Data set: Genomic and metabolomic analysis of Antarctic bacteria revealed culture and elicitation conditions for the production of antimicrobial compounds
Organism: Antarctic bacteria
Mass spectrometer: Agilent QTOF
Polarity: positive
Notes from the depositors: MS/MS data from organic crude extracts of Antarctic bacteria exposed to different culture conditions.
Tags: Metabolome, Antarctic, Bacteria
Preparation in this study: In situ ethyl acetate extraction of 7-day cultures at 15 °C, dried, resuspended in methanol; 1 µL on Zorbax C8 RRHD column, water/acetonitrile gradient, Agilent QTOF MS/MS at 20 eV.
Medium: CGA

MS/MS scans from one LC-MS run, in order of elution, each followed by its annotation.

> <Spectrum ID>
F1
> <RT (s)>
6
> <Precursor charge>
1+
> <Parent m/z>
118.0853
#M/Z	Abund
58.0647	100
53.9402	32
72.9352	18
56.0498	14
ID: Ion formula C5H12NO2+; adduct and structure open.
Peak formulas, by exact mass: 56.0498 = C3H6N+ (C2H6O2 lost); 58.0647 = C3H8N+ (C2H4O2 lost)

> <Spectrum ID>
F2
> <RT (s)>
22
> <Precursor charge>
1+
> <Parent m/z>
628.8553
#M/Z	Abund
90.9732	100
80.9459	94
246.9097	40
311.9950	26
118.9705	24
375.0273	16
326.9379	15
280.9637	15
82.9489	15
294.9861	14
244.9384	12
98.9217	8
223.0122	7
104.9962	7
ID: Unknown.

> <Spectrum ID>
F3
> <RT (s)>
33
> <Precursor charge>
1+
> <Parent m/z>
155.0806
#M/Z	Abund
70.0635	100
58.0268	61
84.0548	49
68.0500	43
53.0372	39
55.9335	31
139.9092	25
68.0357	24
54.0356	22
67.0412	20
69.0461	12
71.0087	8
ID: Ion C7H11N2O2+, likely [M+H]+ of C7H10N2O2; structure open.
Peak formulas, by exact mass: 53.0372 = C4H5+; 68.0500 = C4H6N+ (C3H5NO2 lost); 69.0461 = C3H5N2+ (C4H6O2 lost); 70.0635 = C4H8N+ (C3H3NO2 lost)
Structure candidates for C7H10N2O2 [M+H]+, most likely first: 4-ethyl-2-methoxy-1H-pyrimidin-6-one, CCc1cc(=O)[nH]c(OC)n1 (0.13); 2-methoxy-4,5-dimethyl-1H-pyrimidin-6-one, COc1nc(C)c(C)c(=O)[nH]1 (0.05); N'-but-3-yn-2-yl-N-methyloxamide, C#CC(C)NC(=O)C(=O)NC (0.03); something else (0.79)

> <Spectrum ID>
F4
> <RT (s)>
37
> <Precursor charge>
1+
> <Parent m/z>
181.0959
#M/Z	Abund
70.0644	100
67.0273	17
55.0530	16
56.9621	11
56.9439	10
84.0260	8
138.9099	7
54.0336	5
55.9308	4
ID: Ion formula C9H13N2O2+; adduct and structure open.
Peak formulas, by exact mass: 54.0336 = C3H4N+; 55.0530 = C4H7+; 67.0273 = C3H3N2+; 70.0644 = C4H8N+

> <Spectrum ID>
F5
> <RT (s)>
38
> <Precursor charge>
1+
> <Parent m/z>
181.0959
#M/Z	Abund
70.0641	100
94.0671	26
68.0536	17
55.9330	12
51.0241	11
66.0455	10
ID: Ion formula C9H13N2O2+; adduct and structure open.
Peak formulas, by exact mass: 51.0241 = C4H3+; 70.0641 = C4H8N+
